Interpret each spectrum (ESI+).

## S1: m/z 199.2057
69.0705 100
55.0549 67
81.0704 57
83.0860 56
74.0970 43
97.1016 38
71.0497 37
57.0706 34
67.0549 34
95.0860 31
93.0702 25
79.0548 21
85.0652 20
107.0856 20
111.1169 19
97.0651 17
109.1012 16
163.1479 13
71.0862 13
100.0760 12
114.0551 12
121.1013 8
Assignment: C13H27O+; most likely C13H26O as [M+H]+. No structure assigned. Confidence 0.95. It comes off at 0.1 min.
Peaks:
  55.0549 = C4H7+ loss of C9H20O
  57.0706 = C4H9+ loss of C9H18O
  67.0549 = C5H7+ loss of C8H20O
  69.0705 = C5H9+ loss of C8H18O
  71.0497 = C4H7O+ loss of C9H20
  71.0862 = C5H11+ loss of C8H16O
  81.0704 = C6H9+ loss of C7H18O
  83.0860 = C6H11+ loss of C7H16O
  85.0652 = C5H9O+ loss of C8H18
  95.0860 = C7H11+ loss of C6H16O
  97.1016 = C7H13+ loss of C6H14O
  109.1012 = C8H13+ loss of C5H14O
  111.1169 = C8H15+ loss of C5H12O

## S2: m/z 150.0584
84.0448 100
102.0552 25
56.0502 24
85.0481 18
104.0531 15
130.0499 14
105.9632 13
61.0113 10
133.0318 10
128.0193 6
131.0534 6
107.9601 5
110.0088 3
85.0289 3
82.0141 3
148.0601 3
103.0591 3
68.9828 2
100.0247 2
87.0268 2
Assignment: Composition C5H12NO2S+; not identified further. Class: Carboxylic acids and derivatives. Confidence 1.00. It comes off at 0.3 min.
Peaks:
  56.0502 = C3H6N+ loss of C2H6O2S
  61.0113 = C2H5S+ loss of C3H7NO2
  84.0448 = C4H6NO+ loss of CH6OS
  102.0552 = C4H8NO2+ loss of CH4S
  104.0531 = C4H10NS+ loss of CH2O2
  133.0318 = C5H9O2S+ loss of NH3

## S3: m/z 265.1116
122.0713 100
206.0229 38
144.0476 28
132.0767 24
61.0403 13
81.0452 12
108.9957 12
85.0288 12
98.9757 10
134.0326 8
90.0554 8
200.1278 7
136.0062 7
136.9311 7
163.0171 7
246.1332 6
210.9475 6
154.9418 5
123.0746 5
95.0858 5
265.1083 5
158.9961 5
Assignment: Composition C12H17N4OS+; not identified further. Class: Diazines. Confidence 0.99. It comes off at 0.3 min.
Peaks:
  81.0452 = C4H5N2+ loss of C8H12N2OS
  95.0858 = C7H11+ loss of C5H6N4OS
  122.0713 = C6H8N3+ loss of C6H9NOS
  144.0476 = C6H10NOS+ loss of C6H7N3

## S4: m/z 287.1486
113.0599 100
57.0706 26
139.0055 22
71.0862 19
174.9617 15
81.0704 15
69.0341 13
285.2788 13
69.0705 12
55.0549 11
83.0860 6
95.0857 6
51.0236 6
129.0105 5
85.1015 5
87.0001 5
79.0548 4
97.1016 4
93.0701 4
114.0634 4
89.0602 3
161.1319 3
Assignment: C14H23O6+; most likely C14H22O6 as [M+H]+. No structure assigned. Confidence 0.92. It comes off at 0.1 min.
Possible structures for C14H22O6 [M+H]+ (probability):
  0.46 C=C(C)C(=O)OCCOCCOCCOC(=O)C(=C)C
  0.54 none of these
Peaks:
  51.0236 = C4H3+
  55.0549 = C4H7+
  57.0706 = C4H9+
  69.0341 = C4H5O+
  69.0705 = C5H9+
  71.0862 = C5H11+
  79.0548 = C6H7+
  81.0704 = C6H9+
  83.0860 = C6H11+
  85.1015 = C6H13+
  95.0857 = C7H11+ loss of C7H12O6
  97.1016 = C7H13+ loss of C7H10O6
  113.0599 = C6H9O2+ loss of C8H14O4

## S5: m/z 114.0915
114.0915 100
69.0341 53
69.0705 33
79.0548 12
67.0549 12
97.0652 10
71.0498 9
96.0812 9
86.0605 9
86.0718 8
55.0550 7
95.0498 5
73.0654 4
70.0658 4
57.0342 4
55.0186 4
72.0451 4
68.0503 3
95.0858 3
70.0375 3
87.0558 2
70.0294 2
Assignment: Composition C6H12NO+; not identified further. Confidence 1.00. It comes off at 0.1 min.
Peaks:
  55.0186 = C3H3O+ loss of C3H9N
  55.0550 = C4H7+ loss of C2H5NO
  57.0342 = C3H5O+ loss of C3H7N
  67.0549 = C5H7+ loss of CH5NO
  68.0503 = C4H6N+ loss of C2H6O
  69.0341 = C4H5O+ loss of C2H7N
  69.0705 = C5H9+ loss of CH3NO
  70.0294 = C3H4NO+ loss of C3H8
  70.0658 = C4H8N+ loss of C2H4O
  71.0498 = C4H7O+ loss of C2H5N
  72.0451 = C3H6NO+ loss of C3H6
  73.0654 = C4H9O+ loss of C2H3N
  79.0548 = C6H7+ loss of H2O + NH3
  86.0605 = C4H8NO+ loss of C2H4
  96.0812 = C6H10N+ loss of H2O
  97.0652 = C6H9O+ loss of NH3
  114.0915 = C6H12NO+ (precursor)

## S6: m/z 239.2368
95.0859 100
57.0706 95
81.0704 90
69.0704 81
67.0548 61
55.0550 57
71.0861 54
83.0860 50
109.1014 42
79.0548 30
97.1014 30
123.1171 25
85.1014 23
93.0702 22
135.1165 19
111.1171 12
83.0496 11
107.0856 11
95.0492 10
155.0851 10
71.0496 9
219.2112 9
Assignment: Composition C16H31O+; not identified further. Class: Fatty Acyls. Confidence 1.00. It comes off at 0.1 min.
Peaks:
  55.0550 = C4H7+ loss of C12H24O
  57.0706 = C4H9+ loss of C12H22O
  67.0548 = C5H7+ loss of C11H24O
  69.0704 = C5H9+ loss of C11H22O
  71.0496 = C4H7O+ loss of C12H24
  71.0861 = C5H11+ loss of C11H20O
  79.0548 = C6H7+ loss of C10H24O
  81.0704 = C6H9+ loss of C10H22O
  83.0496 = C5H7O+ loss of C11H24
  83.0860 = C6H11+ loss of C10H20O
  85.1014 = C6H13+ loss of C10H18O
  93.0702 = C7H9+ loss of C9H22O
  95.0859 = C7H11+ loss of C9H20O
  97.1014 = C7H13+ loss of C9H18O
  107.0856 = C8H11+ loss of C8H20O
  109.1014 = C8H13+ loss of C8H18O
  111.1171 = C8H15+ loss of C8H16O
  123.1171 = C9H15+ loss of C7H16O

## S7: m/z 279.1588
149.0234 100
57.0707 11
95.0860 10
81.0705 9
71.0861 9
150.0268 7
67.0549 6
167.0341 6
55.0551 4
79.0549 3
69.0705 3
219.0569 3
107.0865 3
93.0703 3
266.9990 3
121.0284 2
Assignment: Level 3: C16H22O4 | [M+H]+ | Dibutyl phthalate or isomer | CCCCOC(=O)c1ccccc1C(=O)OCCCC. (Benzenoids > Benzene and substituted derivatives). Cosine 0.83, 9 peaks. It comes off at 0.1 min.
Peaks:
  55.0551 = C4H7+
  57.0707 = C4H9+
  67.0549 = C5H7+
  69.0705 = C5H9+
  79.0549 = C6H7+
  81.0705 = C6H9+ loss of C10H14O4
  95.0860 = C7H11+ loss of C9H12O4
  121.0284 = C7H5O2+ loss of C9H18O2
  149.0234 = C8H5O3+ loss of C8H18O
  167.0341 = C8H7O4+ loss of C8H16

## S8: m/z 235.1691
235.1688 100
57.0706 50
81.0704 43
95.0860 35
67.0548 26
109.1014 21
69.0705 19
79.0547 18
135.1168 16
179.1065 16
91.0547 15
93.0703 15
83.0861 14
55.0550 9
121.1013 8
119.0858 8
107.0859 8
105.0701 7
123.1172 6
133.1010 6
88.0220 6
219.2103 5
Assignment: C15H23O2+; most likely C15H22O2 as [M+H]+. No structure assigned. Confidence 0.86. It comes off at 0.1 min.
Peaks:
  55.0550 = C4H7+ loss of C11H16O2
  57.0706 = C4H9+ loss of C11H14O2
  67.0548 = C5H7+ loss of C10H16O2
  69.0705 = C5H9+ loss of C10H14O2
  79.0547 = C6H7+ loss of C9H16O2
  81.0704 = C6H9+ loss of C9H14O2
  83.0861 = C6H11+ loss of C9H12O2
  91.0547 = C7H7+ loss of C8H16O2
  93.0703 = C7H9+ loss of C8H14O2
  95.0860 = C7H11+ loss of C8H12O2
  105.0701 = C8H9+ loss of C7H14O2
  107.0859 = C8H11+ loss of C7H12O2
  109.1014 = C8H13+ loss of C7H10O2
  119.0858 = C9H11+ loss of C6H12O2
  121.1013 = C9H13+ loss of C6H10O2
  123.1172 = C9H15+ loss of C6H8O2
  133.1010 = C10H13+ loss of C5H10O2
  135.1168 = C10H15+ loss of C5H8O2
  179.1065 = C11H15O2+ loss of C4H8
  235.1688 = C15H23O2+ (precursor)

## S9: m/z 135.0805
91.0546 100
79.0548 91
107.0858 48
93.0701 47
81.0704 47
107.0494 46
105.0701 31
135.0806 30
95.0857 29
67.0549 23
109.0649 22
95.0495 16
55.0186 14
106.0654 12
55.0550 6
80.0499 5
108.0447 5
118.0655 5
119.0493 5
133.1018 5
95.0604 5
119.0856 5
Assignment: Composition C9H11O+; not identified further. Confidence 1.00. It comes off at 0.2 min.
Peaks:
  55.0186 = C3H3O+ loss of C6H8
  55.0550 = C4H7+ loss of C5H4O
  67.0549 = C5H7+ loss of C4H4O
  79.0548 = C6H7+ loss of C3H4O
  81.0704 = C6H9+ loss of C3H2O
  91.0546 = C7H7+ loss of C2H4O
  93.0701 = C7H9+ loss of C2H2O
  95.0495 = C6H7O+ loss of C3H4
  105.0701 = C8H9+ loss of CH2O
  107.0494 = C7H7O+ loss of C2H4
  107.0858 = C8H11+ loss of CO
  109.0649 = C7H9O+ loss of C2H2
  119.0493 = C8H7O+ loss of CH4
  135.0806 = C9H11O+ (precursor)

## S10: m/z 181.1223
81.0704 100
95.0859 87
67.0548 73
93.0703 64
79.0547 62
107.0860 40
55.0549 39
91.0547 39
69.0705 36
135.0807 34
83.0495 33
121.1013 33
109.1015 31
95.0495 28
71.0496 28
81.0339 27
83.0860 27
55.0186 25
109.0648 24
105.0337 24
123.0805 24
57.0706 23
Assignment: Composition C11H17O2+; not identified further. Confidence 0.99. It comes off at 0.1 min.
Peaks:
  55.0186 = C3H3O+ loss of C8H14O
  55.0549 = C4H7+ loss of C7H10O2
  57.0706 = C4H9+ loss of C7H8O2
  67.0548 = C5H7+ loss of C6H10O2
  69.0705 = C5H9+ loss of C6H8O2
  71.0496 = C4H7O+ loss of C7H10O
  79.0547 = C6H7+ loss of C5H10O2
  81.0339 = C5H5O+ loss of C6H12O
  81.0704 = C6H9+ loss of C5H8O2
  83.0495 = C5H7O+ loss of C6H10O
  83.0860 = C6H11+ loss of C5H6O2
  91.0547 = C7H7+ loss of C4H10O2
  93.0703 = C7H9+ loss of C4H8O2
  95.0495 = C6H7O+ loss of C5H10O
  95.0859 = C7H11+ loss of C4H6O2
  107.0860 = C8H11+ loss of C3H6O2
  109.0648 = C7H9O+ loss of C4H8O
  109.1015 = C8H13+ loss of C3H4O2
  121.1013 = C9H13+ loss of C2H4O2
  123.0805 = C8H11O+ loss of C3H6O
  135.0807 = C9H11O+ loss of C2H6O

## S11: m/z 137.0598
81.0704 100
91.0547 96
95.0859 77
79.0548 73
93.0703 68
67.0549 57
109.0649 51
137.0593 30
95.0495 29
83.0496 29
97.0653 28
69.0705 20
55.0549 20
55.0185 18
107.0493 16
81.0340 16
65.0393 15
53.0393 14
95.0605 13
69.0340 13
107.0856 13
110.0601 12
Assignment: Composition C8H9O2+; not identified further. Confidence 0.98. It comes off at 0.2 min.
Peaks:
  53.0393 = C4H5+ loss of C4H4O2
  55.0185 = C3H3O+ loss of C5H6O
  55.0549 = C4H7+ loss of C4H2O2
  65.0393 = C5H5+ loss of C3H4O2
  67.0549 = C5H7+ loss of C3H2O2
  69.0340 = C4H5O+ loss of C4H4O
  79.0548 = C6H7+ loss of C2H2O2
  81.0340 = C5H5O+ loss of C3H4O
  81.0704 = C6H9+ loss of C2O2
  83.0496 = C5H7O+ loss of C3H2O
  91.0547 = C7H7+ loss of CH2O2
  93.0703 = C7H9+ loss of CO2
  95.0495 = C6H7O+ loss of C2H2O
  107.0493 = C7H7O+ loss of CH2O
  109.0649 = C7H9O+ loss of CO
  137.0593 = C8H9O2+ (precursor)

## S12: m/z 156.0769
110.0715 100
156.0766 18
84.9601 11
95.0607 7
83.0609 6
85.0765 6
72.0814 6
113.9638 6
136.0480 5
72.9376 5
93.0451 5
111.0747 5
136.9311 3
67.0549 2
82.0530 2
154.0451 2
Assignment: Level 3: C6H9N3O2 | [M+H]+ | histidine or isomer | NC(Cc1cnc[nH]1)C(=O)O. Compound class: Carboxylic acids and derivatives. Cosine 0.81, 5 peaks. It comes off at 0.3 min.
Peaks:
  83.0609 = C4H7N2+ loss of C2H3NO2
  93.0451 = C5H5N2+ loss of CH5NO2
  95.0607 = C5H7N2+ loss of CH3NO2
  110.0715 = C5H8N3+ loss of CH2O2
  156.0766 = C6H10N3O2+ (precursor)

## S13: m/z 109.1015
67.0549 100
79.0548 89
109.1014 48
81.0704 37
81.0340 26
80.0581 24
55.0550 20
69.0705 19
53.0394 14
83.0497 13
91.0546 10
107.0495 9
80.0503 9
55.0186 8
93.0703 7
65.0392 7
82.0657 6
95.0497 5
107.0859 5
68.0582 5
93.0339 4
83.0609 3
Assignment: Composition C8H13+; not identified further. Confidence 0.93. It comes off at 0.1 min.
Peaks:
  53.0394 = C4H5+ loss of C4H8
  55.0550 = C4H7+ loss of C4H6
  65.0392 = C5H5+ loss of C3H8
  67.0549 = C5H7+ loss of C3H6
  69.0705 = C5H9+ loss of C3H4
  79.0548 = C6H7+ loss of C2H6
  81.0704 = C6H9+ loss of C2H4
  93.0703 = C7H9+ loss of CH4
  109.1014 = C8H13+ (precursor)

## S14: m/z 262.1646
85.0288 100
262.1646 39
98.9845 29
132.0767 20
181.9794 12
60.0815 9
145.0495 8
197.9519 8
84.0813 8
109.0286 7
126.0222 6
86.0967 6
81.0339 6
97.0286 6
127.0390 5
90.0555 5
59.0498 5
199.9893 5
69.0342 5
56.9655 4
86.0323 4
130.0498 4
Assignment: [M+H]+ of CAR 5:0;O, C12H23NO5 (rule-based lipid annotation). It comes off at 0.4 min.
Peaks:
  59.0498 = C3H7O+
  60.0815 = C3H10N+
  69.0342 = C4H5O+ loss of C8H19NO4
  81.0339 = C5H5O+ loss of C7H19NO4
  84.0813 = C5H10N+ loss of C7H14O5
  85.0288 = C4H5O2+ loss of C8H19NO3
  86.0967 = C5H12N+ loss of C7H12O5
  90.0555 = C3H8NO2+ loss of C9H16O3
  97.0286 = C5H5O2+ loss of C7H19NO3
  109.0286 = C6H5O2+ loss of C6H19NO3
  127.0390 = C6H7O3+ loss of C6H17NO2
  130.0498 = C5H8NO3+ loss of C7H16O2
  145.0495 = C6H9O4+ loss of C6H15NO
  262.1646 = C12H24NO5+ (precursor)

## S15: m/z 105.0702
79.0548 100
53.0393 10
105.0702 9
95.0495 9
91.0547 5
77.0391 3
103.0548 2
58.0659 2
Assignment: Composition C8H9+; not identified further. Confidence 1.00. It comes off at 0.2 min.
Possible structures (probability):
  0.30 Styrene, C=Cc1ccccc1 as [M+H]+
  0.05 4-Ethylphenol, CCc1ccc(O)cc1 as [M+H-H2O]+
  0.04 2-Phenylethanol, OCCc1ccccc1 as [M+H-H2O]+
  0.61 none of these
Peaks:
  53.0393 = C4H5+ loss of C4H4
  79.0548 = C6H7+ loss of C2H2
  91.0547 = C7H7+ loss of CH2
  105.0702 = C8H9+ (precursor)

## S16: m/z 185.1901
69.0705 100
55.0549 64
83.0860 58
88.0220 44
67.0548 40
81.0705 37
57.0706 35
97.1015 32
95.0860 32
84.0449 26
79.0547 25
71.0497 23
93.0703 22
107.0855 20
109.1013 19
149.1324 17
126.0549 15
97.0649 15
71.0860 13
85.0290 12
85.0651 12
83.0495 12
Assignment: C12H25O+; most likely C12H24O as [M+H]+. No structure assigned. Confidence 0.96. It comes off at 0.2 min.
Peaks:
  55.0549 = C4H7+ loss of C8H18O
  57.0706 = C4H9+ loss of C8H16O
  67.0548 = C5H7+ loss of C7H18O
  69.0705 = C5H9+ loss of C7H16O
  71.0497 = C4H7O+ loss of C8H18
  71.0860 = C5H11+ loss of C7H14O
  81.0705 = C6H9+ loss of C6H16O
  83.0860 = C6H11+ loss of C6H14O
  85.0651 = C5H9O+ loss of C7H16
  95.0860 = C7H11+ loss of C5H14O
  97.1015 = C7H13+ loss of C5H12O

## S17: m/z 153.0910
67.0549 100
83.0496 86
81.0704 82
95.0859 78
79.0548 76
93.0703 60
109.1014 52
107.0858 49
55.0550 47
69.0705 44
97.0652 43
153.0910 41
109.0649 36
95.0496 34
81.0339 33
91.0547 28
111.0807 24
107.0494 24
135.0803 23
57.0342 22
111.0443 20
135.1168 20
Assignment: Composition C9H13O2+; not identified further. Confidence 1.00. It comes off at 0.1 min.
Peaks:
  55.0550 = C4H7+ loss of C5H6O2
  57.0342 = C3H5O+ loss of C6H8O
  67.0549 = C5H7+ loss of C4H6O2
  69.0705 = C5H9+ loss of C4H4O2
  79.0548 = C6H7+ loss of C3H6O2
  81.0339 = C5H5O+ loss of C4H8O
  81.0704 = C6H9+ loss of C3H4O2
  83.0496 = C5H7O+ loss of C4H6O
  91.0547 = C7H7+ loss of C2H6O2
  93.0703 = C7H9+ loss of C2H4O2
  95.0496 = C6H7O+ loss of C3H6O
  95.0859 = C7H11+ loss of C2H2O2
  97.0652 = C6H9O+ loss of C3H4O
  107.0494 = C7H7O+ loss of C2H6O
  107.0858 = C8H11+ loss of CH2O2
  109.0649 = C7H9O+ loss of C2H4O
  109.1014 = C8H13+ loss of CO2
  111.0443 = C6H7O2+ loss of C3H6
  111.0807 = C7H11O+ loss of C2H2O
  135.0803 = C9H11O+ loss of H2O
  153.0910 = C9H13O2+ (precursor)

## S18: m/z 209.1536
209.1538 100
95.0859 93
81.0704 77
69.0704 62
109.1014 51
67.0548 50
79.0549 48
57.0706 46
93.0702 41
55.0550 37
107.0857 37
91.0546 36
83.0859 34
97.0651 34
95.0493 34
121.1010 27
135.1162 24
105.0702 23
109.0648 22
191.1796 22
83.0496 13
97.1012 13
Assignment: Composition C13H21O2+; not identified further. Confidence 0.99. It comes off at 0.2 min.
Peaks:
  55.0550 = C4H7+ loss of C9H14O2
  57.0706 = C4H9+ loss of C9H12O2
  67.0548 = C5H7+ loss of C8H14O2
  69.0704 = C5H9+ loss of C8H12O2
  79.0549 = C6H7+ loss of C7H14O2
  81.0704 = C6H9+ loss of C7H12O2
  83.0496 = C5H7O+ loss of C8H14O
  83.0859 = C6H11+ loss of C7H10O2
  91.0546 = C7H7+ loss of C6H14O2
  93.0702 = C7H9+ loss of C6H12O2
  95.0493 = C6H7O+ loss of C7H14O
  95.0859 = C7H11+ loss of C6H10O2
  97.0651 = C6H9O+ loss of C7H12O
  97.1012 = C7H13+ loss of C6H8O2
  105.0702 = C8H9+ loss of C5H12O2
  107.0857 = C8H11+ loss of C5H10O2
  109.0648 = C7H9O+ loss of C6H12O
  109.1014 = C8H13+ loss of C5H8O2
  121.1010 = C9H13+ loss of C4H8O2
  209.1538 = C13H21O2+ (precursor)

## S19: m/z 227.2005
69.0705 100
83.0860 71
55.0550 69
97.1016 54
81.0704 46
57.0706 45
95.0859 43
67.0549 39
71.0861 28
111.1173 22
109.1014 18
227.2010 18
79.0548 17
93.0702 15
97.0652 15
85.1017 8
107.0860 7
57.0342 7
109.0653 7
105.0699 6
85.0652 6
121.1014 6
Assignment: Composition C14H27O2+; not identified further. Confidence 1.00. It comes off at 0.2 min.
Peaks:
  55.0550 = C4H7+ loss of C10H20O2
  57.0342 = C3H5O+ loss of C11H22O
  57.0706 = C4H9+ loss of C10H18O2
  67.0549 = C5H7+ loss of C9H20O2
  69.0705 = C5H9+ loss of C9H18O2
  71.0861 = C5H11+ loss of C9H16O2
  79.0548 = C6H7+ loss of C8H20O2
  81.0704 = C6H9+ loss of C8H18O2
  83.0860 = C6H11+ loss of C8H16O2
  85.0652 = C5H9O+ loss of C9H18O
  85.1017 = C6H13+ loss of C8H14O2
  93.0702 = C7H9+ loss of C7H18O2
  95.0859 = C7H11+ loss of C7H16O2
  97.0652 = C6H9O+ loss of C8H18O
  97.1016 = C7H13+ loss of C7H14O2
  105.0699 = C8H9+ loss of C6H18O2
  107.0860 = C8H11+ loss of C6H16O2
  109.0653 = C7H9O+ loss of C7H18O
  109.1014 = C8H13+ loss of C6H14O2
  111.1173 = C8H15+ loss of C6H12O2
  121.1014 = C9H13+ loss of C5H14O2
  227.2010 = C14H27O2+ (precursor)

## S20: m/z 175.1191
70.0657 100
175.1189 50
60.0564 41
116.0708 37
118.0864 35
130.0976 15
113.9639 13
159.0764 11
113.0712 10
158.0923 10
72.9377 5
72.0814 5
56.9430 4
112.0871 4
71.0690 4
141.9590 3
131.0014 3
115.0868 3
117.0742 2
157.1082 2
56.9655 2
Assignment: Tentative: Arginine (C6H14N4O2, [M+H]+), N=C(N)NCCCC(N)C(=O)O, or a close isomer. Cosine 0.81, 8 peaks. It comes off at 0.3 min.
Peaks:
  70.0657 = C4H8N+ loss of C2H7N3O2
  72.0814 = C4H10N+ loss of C2H5N3O2
  112.0871 = C5H10N3+ loss of CH5NO2
  116.0708 = C5H10NO2+ loss of CH5N3
  130.0976 = C5H12N3O+ loss of CH3NO
  158.0923 = C6H12N3O2+ loss of NH3
  175.1189 = C6H15N4O2+ (precursor)

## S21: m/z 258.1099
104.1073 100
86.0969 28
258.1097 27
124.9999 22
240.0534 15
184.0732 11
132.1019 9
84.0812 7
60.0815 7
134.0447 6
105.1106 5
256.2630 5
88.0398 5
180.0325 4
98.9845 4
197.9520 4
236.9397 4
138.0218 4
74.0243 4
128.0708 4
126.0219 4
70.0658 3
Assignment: Formula C8H20NO6P, ion [M+H]+. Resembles Glycero-3-phosphocholine (C[N+](C)(C)CCOP(=O)([O-])OCC(O)CO) but not peak for peak; possibly an isomer. (Glycerophospholipids). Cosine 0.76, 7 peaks. It comes off at 0.3 min.
Peaks:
  60.0815 = C3H10N+ loss of C5H11O6P
  86.0969 = C5H12N+ loss of C3H9O6P
  98.9845 = H4O4P+ loss of C8H17NO2
  104.1073 = C5H14NO+ loss of C3H7O5P
  124.9999 = C2H6O4P+ loss of C6H15NO2
  184.0732 = C5H15NO4P+ loss of C3H6O2
  258.1097 = C8H21NO6P+ (precursor)

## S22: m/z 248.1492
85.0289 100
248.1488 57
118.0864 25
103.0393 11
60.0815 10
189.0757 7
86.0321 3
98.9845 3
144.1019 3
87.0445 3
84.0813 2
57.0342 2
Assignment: Lipid: CAR 4:0;O (C11H21NO5, [M+H]+). It comes off at 0.3 min.
Peaks:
  60.0815 = C3H10N+ loss of C8H12O5
  85.0289 = C4H5O2+ loss of C7H17NO3
  103.0393 = C4H7O3+ loss of C7H15NO2
  118.0864 = C5H12NO2+ loss of C6H10O3
  189.0757 = C8H13O5+ loss of C3H9N
  248.1488 = C11H22NO5+ (precursor)

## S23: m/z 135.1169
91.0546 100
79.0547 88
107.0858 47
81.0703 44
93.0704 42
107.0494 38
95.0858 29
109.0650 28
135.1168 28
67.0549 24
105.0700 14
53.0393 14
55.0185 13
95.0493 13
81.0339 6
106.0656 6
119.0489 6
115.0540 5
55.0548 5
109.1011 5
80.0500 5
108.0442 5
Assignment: Composition C10H15+; not identified further. Confidence 1.00. It comes off at 0.1 min.
Peaks:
  53.0393 = C4H5+ loss of C6H10
  55.0548 = C4H7+ loss of C6H8
  67.0549 = C5H7+ loss of C5H8
  79.0547 = C6H7+ loss of C4H8
  81.0703 = C6H9+ loss of C4H6
  91.0546 = C7H7+ loss of C3H8
  93.0704 = C7H9+ loss of C3H6
  95.0858 = C7H11+ loss of C3H4
  105.0700 = C8H9+ loss of C2H6
  107.0858 = C8H11+ loss of C2H4
  109.1011 = C8H13+ loss of C2H2
  135.1168 = C10H15+ (precursor)

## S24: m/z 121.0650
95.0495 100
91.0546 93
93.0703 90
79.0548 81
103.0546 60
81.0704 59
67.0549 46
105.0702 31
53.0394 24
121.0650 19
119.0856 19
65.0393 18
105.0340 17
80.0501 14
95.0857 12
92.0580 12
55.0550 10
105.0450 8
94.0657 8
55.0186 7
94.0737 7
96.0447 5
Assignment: Composition C8H9O+; not identified further. Class: Benzene and substituted derivatives. Confidence 1.00. It comes off at 0.2 min.
Peaks:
  53.0394 = C4H5+ loss of C4H4O
  55.0186 = C3H3O+ loss of C5H6
  55.0550 = C4H7+ loss of C4H2O
  65.0393 = C5H5+ loss of C3H4O
  67.0549 = C5H7+ loss of C3H2O
  79.0548 = C6H7+ loss of C2H2O
  91.0546 = C7H7+ loss of CH2O
  93.0703 = C7H9+ loss of CO
  95.0495 = C6H7O+ loss of C2H2
  103.0546 = C8H7+ loss of H2O
  105.0340 = C7H5O+ loss of CH4
  121.0650 = C8H9O+ (precursor)

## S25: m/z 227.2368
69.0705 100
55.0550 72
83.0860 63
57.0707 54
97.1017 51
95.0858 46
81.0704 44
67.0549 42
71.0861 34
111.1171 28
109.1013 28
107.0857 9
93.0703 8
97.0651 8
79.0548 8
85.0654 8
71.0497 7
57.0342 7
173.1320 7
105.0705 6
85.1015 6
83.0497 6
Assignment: C15H31O+; most likely C15H30O as [M+H]+. No structure assigned. Confidence 0.96. It comes off at 0.1 min.
Peaks:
  55.0550 = C4H7+ loss of C11H24O
  57.0342 = C3H5O+ loss of C12H26
  57.0707 = C4H9+ loss of C11H22O
  67.0549 = C5H7+ loss of C10H24O
  69.0705 = C5H9+ loss of C10H22O
  71.0497 = C4H7O+ loss of C11H24
  71.0861 = C5H11+ loss of C10H20O
  81.0704 = C6H9+ loss of C9H22O
  83.0860 = C6H11+ loss of C9H20O
  85.0654 = C5H9O+ loss of C10H22
  85.1015 = C6H13+ loss of C9H18O
  95.0858 = C7H11+ loss of C8H20O
  97.1017 = C7H13+ loss of C8H18O
  109.1013 = C8H13+ loss of C7H18O
  111.1171 = C8H15+ loss of C7H16O

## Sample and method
Organism: Mus musculus
MS platform: Q Exactive
Study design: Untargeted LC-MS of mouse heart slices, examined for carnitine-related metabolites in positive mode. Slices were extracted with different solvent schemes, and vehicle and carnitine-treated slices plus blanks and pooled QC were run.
Latitude and longitude as deposited: 35.19 N, 97.44 W
Material: heart slices
Extract: methanol-water (1:1)
Method: C8 column, positive mode, Q Exactive
Study: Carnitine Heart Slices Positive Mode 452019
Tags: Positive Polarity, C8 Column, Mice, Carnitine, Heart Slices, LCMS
